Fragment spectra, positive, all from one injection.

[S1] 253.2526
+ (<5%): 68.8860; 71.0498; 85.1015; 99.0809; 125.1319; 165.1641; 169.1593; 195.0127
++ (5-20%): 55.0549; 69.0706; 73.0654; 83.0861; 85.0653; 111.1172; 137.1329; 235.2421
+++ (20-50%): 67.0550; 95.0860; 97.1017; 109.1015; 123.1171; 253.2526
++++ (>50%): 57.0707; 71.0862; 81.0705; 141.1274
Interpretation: Ion formula C17H33O+; adduct and structure open. Likely class: Fatty Acyls. Estimated probability 1.00. Elutes at 5.9 min.
Peaks: 253.2526: C17H33O+ precursor | 235.2421: C17H31+ (H2O lost) | 141.1274: C9H17O+ (C8H16 lost) | 137.1329: C10H17+ (C7H16O lost) | 123.1171: C9H15+ (C8H18O lost) | 111.1172: C8H15+ (C9H18O lost) | 109.1015: C8H13+ (C9H20O lost) | 97.1017: C7H13+ (C10H20O lost) | 95.0860: C7H11+ (C10H22O lost) | 85.0653: C5H9O+ (C12H24 lost) | 83.0861: C6H11+ (C11H22O lost) | 81.0705: C6H9+ (C11H24O lost) | 73.0654: C4H9O+ (C13H24 lost) | 71.0862: C5H11+ (C12H22O lost) | 69.0706: C5H9+ (C12H24O lost) | 67.0550: C5H7+ (C12H26O lost) | 57.0707: C4H9+ (C13H24O lost) | 55.0549: C4H7+ (C13H26O lost)

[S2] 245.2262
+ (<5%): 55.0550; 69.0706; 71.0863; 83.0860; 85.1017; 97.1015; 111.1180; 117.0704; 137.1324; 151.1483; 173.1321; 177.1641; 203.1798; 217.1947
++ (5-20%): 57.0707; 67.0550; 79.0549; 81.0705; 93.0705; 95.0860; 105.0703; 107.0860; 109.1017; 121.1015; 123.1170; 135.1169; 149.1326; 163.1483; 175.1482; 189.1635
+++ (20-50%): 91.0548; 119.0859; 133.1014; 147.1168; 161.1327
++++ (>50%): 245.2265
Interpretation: Ion formula C18H29+; adduct and structure open. Estimated probability 1.00. Elutes at 5.9 min.
Peaks: 245.2265: C18H29+ precursor | 217.1947: C16H25+ (C2H4 lost) | 203.1798: C15H23+ (C3H6 lost) | 189.1635: C14H21+ (C4H8 lost) | 177.1641: C13H21+ (C5H8 lost) | 175.1482: C13H19+ (C5H10 lost) | 163.1483: C12H19+ (C6H10 lost) | 161.1327: C12H17+ (C6H12 lost) | 151.1483: C11H19+ (C7H10 lost) | 149.1326: C11H17+ (C7H12 lost) | 147.1168: C11H15+ (C7H14 lost) | 137.1324: C10H17+ (C8H12 lost) | 135.1169: C10H15+ (C8H14 lost) | 133.1014: C10H13+ (C8H16 lost) | 123.1170: C9H15+ (C9H14 lost) | 121.1015: C9H13+ (C9H16 lost) | 119.0859: C9H11+ (C9H18 lost) | 109.1017: C8H13+ (C10H16 lost) | 107.0860: C8H11+ (C10H18 lost) | 105.0703: C8H9+ (C10H20 lost) | 97.1015: C7H13+ (C11H16 lost) | 95.0860: C7H11+ (C11H18 lost) | 93.0705: C7H9+ (C11H20 lost) | 91.0548: C7H7+ (C11H22 lost) | 85.1017: C6H13+ (C12H16 lost) | 83.0860: C6H11+ (C12H18 lost) | 81.0705: C6H9+ (C12H20 lost) | 79.0549: C6H7+ (C12H22 lost) | 71.0863: C5H11+ (C13H18 lost) | 69.0706: C5H9+ (C13H20 lost) | 67.0550: C5H7+ (C13H22 lost) | 57.0707: C4H9+ (C14H20 lost) | 55.0550: C4H7+ (C14H22 lost)

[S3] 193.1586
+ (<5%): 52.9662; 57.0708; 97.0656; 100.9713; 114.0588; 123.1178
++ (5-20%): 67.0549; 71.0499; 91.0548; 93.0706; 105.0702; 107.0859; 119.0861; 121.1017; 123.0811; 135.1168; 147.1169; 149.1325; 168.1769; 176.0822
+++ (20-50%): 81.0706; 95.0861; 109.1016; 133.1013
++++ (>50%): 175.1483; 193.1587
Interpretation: Level 3: related to the [M+H-2H2O]+ ion of 12-Hydroxy lauric acid, O=C(O)CCCCCCCCCCCO, with +C (+12.0000 Da). (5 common, 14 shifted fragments) Ion formula C13H21O+. The scaffold is a hypothesis. Elutes at 5.9 min.
Peaks: 193.1587: C13H21O+ precursor | 175.1483: C13H19+ (H2O lost) | 149.1325: C11H17+ (C2H4O lost) | 147.1169: C11H15+ (C2H6O lost) | 135.1168: C10H15+ (C3H6O lost) | 133.1013: C10H13+ (C3H8O lost) | 123.1178: C9H15+ (C4H6O lost) | 123.0811: C8H11O+ (C5H10 lost) | 121.1017: C9H13+ (C4H8O lost) | 119.0861: C9H11+ (C4H10O lost) | 109.1016: C8H13+ (C5H8O lost) | 107.0859: C8H11+ (C5H10O lost) | 105.0702: C8H9+ (C5H12O lost) | 97.0656: C6H9O+ (C7H12 lost) | 95.0861: C7H11+ (C6H10O lost) | 93.0706: C7H9+ (C6H12O lost) | 91.0548: C7H7+ (C6H14O lost) | 81.0706: C6H9+ (C7H12O lost) | 71.0499: C4H7O+ (C9H14 lost) | 67.0549: C5H7+ (C8H14O lost) | 57.0708: C4H9+ (C9H12O lost)

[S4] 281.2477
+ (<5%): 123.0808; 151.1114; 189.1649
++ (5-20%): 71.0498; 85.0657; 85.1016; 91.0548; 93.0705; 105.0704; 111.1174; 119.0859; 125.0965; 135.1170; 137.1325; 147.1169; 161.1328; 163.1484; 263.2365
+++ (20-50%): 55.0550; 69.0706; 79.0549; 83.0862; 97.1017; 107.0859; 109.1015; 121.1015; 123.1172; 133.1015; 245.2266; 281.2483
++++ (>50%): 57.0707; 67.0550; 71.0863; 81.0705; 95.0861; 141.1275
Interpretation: Ion formula C18H33O2+; adduct and structure open. Likely class: Fatty Acyls. Estimated probability 1.00. Elutes at 6.0 min.
Peaks: 281.2483: C18H33O2+ precursor | 245.2266: C18H29+ (2 H2O lost) | 163.1484: C12H19+ (C6H14O2 lost) | 151.1114: C10H15O+ (C8H18O lost) | 147.1169: C11H15+ (C7H18O2 lost) | 141.1275: C9H17O+ (C9H16O lost) | 137.1325: C10H17+ (C8H16O2 lost) | 135.1170: C10H15+ (C8H18O2 lost) | 133.1015: C10H13+ (C8H20O2 lost) | 125.0965: C8H13O+ (C10H20O lost) | 123.1172: C9H15+ (C9H18O2 lost) | 123.0808: C8H11O+ (C10H22O lost) | 121.1015: C9H13+ (C9H20O2 lost) | 119.0859: C9H11+ (C9H22O2 lost) | 111.1174: C8H15+ (C10H18O2 lost) | 109.1015: C8H13+ (C10H20O2 lost) | 107.0859: C8H11+ (C10H22O2 lost) | 105.0704: C8H9+ (C10H24O2 lost) | 97.1017: C7H13+ (C11H20O2 lost) | 95.0861: C7H11+ (C11H22O2 lost) | 93.0705: C7H9+ (C11H24O2 lost) | 91.0548: C7H7+ (C11H26O2 lost) | 85.1016: C6H13+ (C12H20O2 lost) | 85.0657: C5H9O+ (C13H24O lost) | 83.0862: C6H11+ (C12H22O2 lost) | 81.0705: C6H9+ | 79.0549: C6H7+ | 71.0863: C5H11+ | 71.0498: C4H7O+ | 69.0706: C5H9+ | 67.0550: C5H7+ | 57.0707: C4H9+ | 55.0550: C4H7+

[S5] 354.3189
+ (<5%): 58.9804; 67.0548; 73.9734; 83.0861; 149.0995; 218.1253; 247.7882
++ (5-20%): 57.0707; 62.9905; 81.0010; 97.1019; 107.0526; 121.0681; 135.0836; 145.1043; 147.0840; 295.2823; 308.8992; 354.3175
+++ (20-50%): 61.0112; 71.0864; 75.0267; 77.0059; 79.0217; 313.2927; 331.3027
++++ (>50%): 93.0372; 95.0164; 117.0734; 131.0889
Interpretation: No annotation. Elutes at 6.1 min.

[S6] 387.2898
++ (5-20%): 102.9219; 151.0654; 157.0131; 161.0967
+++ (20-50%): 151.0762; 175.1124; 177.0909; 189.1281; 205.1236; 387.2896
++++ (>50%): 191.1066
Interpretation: Best ion formula, uncertain: C25H39O3+. Estimated probability 0.89. Elutes at 6.1 min.
Peaks: 387.2896: C25H39O3+ precursor | 205.1236: C13H17O2+ (C12H22O lost) | 191.1066: C12H15O2+ (C13H24O lost) | 189.1281: C13H17O+ (C12H22O2 lost) | 177.0909: C11H13O2+ | 175.1124: C12H15O+ | 161.0967: C11H13O+ | 151.0762: C9H11O2+

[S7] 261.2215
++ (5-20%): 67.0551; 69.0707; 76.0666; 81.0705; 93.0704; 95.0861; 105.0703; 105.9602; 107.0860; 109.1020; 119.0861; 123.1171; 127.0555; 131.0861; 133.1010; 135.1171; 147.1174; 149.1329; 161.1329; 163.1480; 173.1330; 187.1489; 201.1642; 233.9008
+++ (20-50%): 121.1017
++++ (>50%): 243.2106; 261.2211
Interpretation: Ion formula C18H29O+; adduct and structure open. Likely class: Fatty Acyls. Estimated probability 1.00. Elutes at 6.2 min.
Peaks: 261.2211: C18H29O+ precursor | 243.2106: C18H27+ (H2O lost) | 201.1642: C15H21+ (C3H8O lost) | 187.1489: C14H19+ (C4H10O lost) | 173.1330: C13H17+ (C5H12O lost) | 163.1480: C12H19+ (C6H10O lost) | 161.1329: C12H17+ (C6H12O lost) | 149.1329: C11H17+ (C7H12O lost) | 147.1174: C11H15+ (C7H14O lost) | 135.1171: C10H15+ (C8H14O lost) | 133.1010: C10H13+ (C8H16O lost) | 131.0861: C10H11+ (C8H18O lost) | 123.1171: C9H15+ (C9H14O lost) | 121.1017: C9H13+ (C9H16O lost) | 119.0861: C9H11+ (C9H18O lost) | 109.1020: C8H13+ (C10H16O lost) | 107.0860: C8H11+ (C10H18O lost) | 105.0703: C8H9+ (C10H20O lost) | 95.0861: C7H11+ (C11H18O lost) | 93.0704: C7H9+ (C11H20O lost) | 81.0705: C6H9+ (C12H20O lost) | 69.0707: C5H9+ (C13H20O lost) | 67.0551: C5H7+ (C13H22O lost)

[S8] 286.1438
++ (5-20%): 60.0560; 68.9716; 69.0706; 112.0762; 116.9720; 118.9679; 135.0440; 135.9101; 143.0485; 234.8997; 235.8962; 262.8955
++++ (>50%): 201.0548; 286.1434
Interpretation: Ion formula C17H20NO3+; adduct and structure open. Likely class: Benzodioxoles. Estimated probability 1.00. Elutes at 6.4 min.
Peaks: 286.1434: C17H20NO3+ precursor | 201.0548: C12H9O3+ (C5H11N lost) | 135.0440: C8H7O2+ (C9H13NO lost) | 112.0762: C6H10NO+ (C11H10O2 lost) | 69.0706: C5H9+

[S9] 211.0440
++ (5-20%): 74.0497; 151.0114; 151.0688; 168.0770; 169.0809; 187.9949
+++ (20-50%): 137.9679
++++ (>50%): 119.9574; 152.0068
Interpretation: Not annotated. Elutes at 6.4 min.

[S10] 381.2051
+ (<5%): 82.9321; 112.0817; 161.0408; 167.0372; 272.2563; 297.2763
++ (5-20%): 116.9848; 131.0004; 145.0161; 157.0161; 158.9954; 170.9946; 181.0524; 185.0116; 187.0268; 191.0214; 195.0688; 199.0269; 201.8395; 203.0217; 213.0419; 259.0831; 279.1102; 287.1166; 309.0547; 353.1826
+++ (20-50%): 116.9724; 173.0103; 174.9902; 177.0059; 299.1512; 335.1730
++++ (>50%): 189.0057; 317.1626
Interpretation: Not annotated. Elutes at 6.4 min.

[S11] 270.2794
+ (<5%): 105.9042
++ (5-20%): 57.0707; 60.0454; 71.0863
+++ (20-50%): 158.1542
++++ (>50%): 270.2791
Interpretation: Ion C17H36NO+, likely [M+H]+ of C17H35NO; structure open. Estimated probability 0.97. Elutes at 6.5 min.
Possible structures for C17H35NO [M+H]+ (probability): N,N-bis(2-ethylhexyl)formamide, CCCCC(CC)CN(C=O)CC(CC)CCCC: 0.28 | N,N-dioctylformamide, CCCCCCCCN(C=O)CCCCCCCC: 0.06 | N-octylnonanamide, CCCCCCCCNC(=O)CCCCCCCC: 0.04 | none of these: 0.62
Peaks: 270.2791: C17H36NO+ precursor | 158.1542: C9H20NO+ (C8H16 lost) | 71.0863: C5H11+ (C12H25NO lost) | 60.0454: C2H6NO+ | 57.0707: C4H9+

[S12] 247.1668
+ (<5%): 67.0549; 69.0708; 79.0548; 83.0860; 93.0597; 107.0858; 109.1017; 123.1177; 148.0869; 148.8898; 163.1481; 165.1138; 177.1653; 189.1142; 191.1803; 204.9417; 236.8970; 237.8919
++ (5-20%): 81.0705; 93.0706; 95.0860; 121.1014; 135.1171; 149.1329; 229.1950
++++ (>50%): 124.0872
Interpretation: Ion formula C12H19N6+; adduct and structure open. Estimated probability 0.98. Elutes at 6.6 min.
Peaks: 124.0872: C6H10N3+ (C6H9N3 lost) | 107.0858: C8H11+ (C4H8N6 lost) | 95.0860: C7H11+ (C5H8N6 lost) | 93.0706: C7H9+ (C5H10N6 lost) | 81.0705: C6H9+ (C6H10N6 lost) | 67.0549: C5H7+ (C7H12N6 lost)

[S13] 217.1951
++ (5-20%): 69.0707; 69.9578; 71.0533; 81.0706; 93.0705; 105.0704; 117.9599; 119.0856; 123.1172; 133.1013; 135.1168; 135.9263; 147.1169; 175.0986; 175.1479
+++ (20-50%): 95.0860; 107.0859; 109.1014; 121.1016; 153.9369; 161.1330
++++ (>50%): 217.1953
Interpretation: Ion formula C16H25+; adduct and structure open. Estimated probability 1.00. Elutes at 6.6 min.
Peaks: 217.1953: C16H25+ precursor | 175.1479: C13H19+ (C3H6 lost) | 161.1330: C12H17+ (C4H8 lost) | 147.1169: C11H15+ (C5H10 lost) | 135.1168: C10H15+ (C6H10 lost) | 133.1013: C10H13+ (C6H12 lost) | 123.1172: C9H15+ (C7H10 lost) | 121.1016: C9H13+ (C7H12 lost) | 119.0856: C9H11+ (C7H14 lost) | 109.1014: C8H13+ (C8H12 lost) | 107.0859: C8H11+ (C8H14 lost) | 105.0704: C8H9+ (C8H16 lost) | 95.0860: C7H11+ (C9H14 lost) | 93.0705: C7H9+ (C9H16 lost) | 81.0706: C6H9+ (C10H16 lost) | 69.0707: C5H9+ (C11H16 lost)

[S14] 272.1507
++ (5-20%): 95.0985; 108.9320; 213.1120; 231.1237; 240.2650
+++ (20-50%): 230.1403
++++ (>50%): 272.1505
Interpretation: No annotation. Elutes at 7.0 min.

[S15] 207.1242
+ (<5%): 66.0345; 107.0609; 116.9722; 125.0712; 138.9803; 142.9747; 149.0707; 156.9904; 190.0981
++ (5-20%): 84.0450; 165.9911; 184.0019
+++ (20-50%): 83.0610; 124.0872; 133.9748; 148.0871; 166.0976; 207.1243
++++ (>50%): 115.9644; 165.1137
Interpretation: Ion formula C10H15N4O+; adduct and structure open. Estimated probability 0.95. Elutes at 7.3 min.
Peaks: 207.1243: C10H15N4O+ precursor | 166.0976: C8H12N3O+ (C2H3N lost) | 165.1137: C8H13N4+ (C2H2O lost) | 148.0871: C8H10N3+ (C2H5NO lost) | 124.0872: C6H10N3+ (C4H5NO lost) | 84.0450: C4H6NO+ (C6H9N3 lost) | 83.0610: C4H7N2+ (C6H8N2O lost)

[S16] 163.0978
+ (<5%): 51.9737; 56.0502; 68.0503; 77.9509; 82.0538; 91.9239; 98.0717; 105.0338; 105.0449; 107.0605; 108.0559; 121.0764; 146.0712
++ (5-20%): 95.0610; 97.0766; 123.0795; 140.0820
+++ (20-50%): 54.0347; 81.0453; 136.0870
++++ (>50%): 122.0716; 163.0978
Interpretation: Ion formula C8H11N4+; adduct and structure open. Estimated probability 1.00. Elutes at 7.9 min.
Peaks: 163.0978: C8H11N4+ precursor | 136.0870: C7H10N3+ (HCN lost) | 123.0795: C6H9N3+• | 122.0716: C6H8N3+ (C2H3N lost) | 121.0764: C7H9N2+ (CH2N2 lost) | 97.0766: C5H9N2+ (C3H2N2 lost) | 95.0610: C5H7N2+ (C3H4N2 lost) | 81.0453: C4H5N2+ (C4H6N2 lost) | 54.0347: C3H4N+ (C5H7N3 lost)

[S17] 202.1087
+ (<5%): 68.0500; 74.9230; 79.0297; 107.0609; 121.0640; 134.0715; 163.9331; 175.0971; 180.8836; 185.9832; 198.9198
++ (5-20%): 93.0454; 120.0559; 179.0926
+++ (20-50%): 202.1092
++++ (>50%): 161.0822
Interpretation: Ion formula C10H12N5+; adduct and structure open. Estimated probability 0.99. Elutes at 7.9 min.
Peaks: 202.1092: C10H12N5+ precursor | 161.0822: C8H9N4+ (C2H3N lost) | 120.0559: C6H6N3+ (C4H6N2 lost) | 93.0454: C5H5N2+ (C5H7N3 lost)

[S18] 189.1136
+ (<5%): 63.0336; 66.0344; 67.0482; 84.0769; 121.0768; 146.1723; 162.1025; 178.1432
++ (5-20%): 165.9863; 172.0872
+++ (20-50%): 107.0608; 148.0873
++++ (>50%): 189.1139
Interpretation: Ion formula C10H13N4+; adduct and structure open. Estimated probability 0.99. Elutes at 8.1 min.
Peaks: 189.1139: C10H13N4+ precursor | 172.0872: C10H10N3+ (NH3 lost) | 162.1025: C9H12N3+ (HCN lost) | 148.0873: C8H10N3+ (C2H3N lost) | 121.0768: C7H9N2+ (C3H4N2 lost) | 107.0608: C6H7N2+ (C4H6N2 lost) | 66.0344: C4H4N+ (C6H9N3 lost)

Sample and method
Species: Homo sapiens
Acquired on: Q Exactive
Clinical group: rheumatoid arthritis
Method: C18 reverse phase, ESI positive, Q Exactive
Material: feces
Time: visit T2
Treatment: anti-inflammatory diet
Extract: methanol-water (1:1)
Project: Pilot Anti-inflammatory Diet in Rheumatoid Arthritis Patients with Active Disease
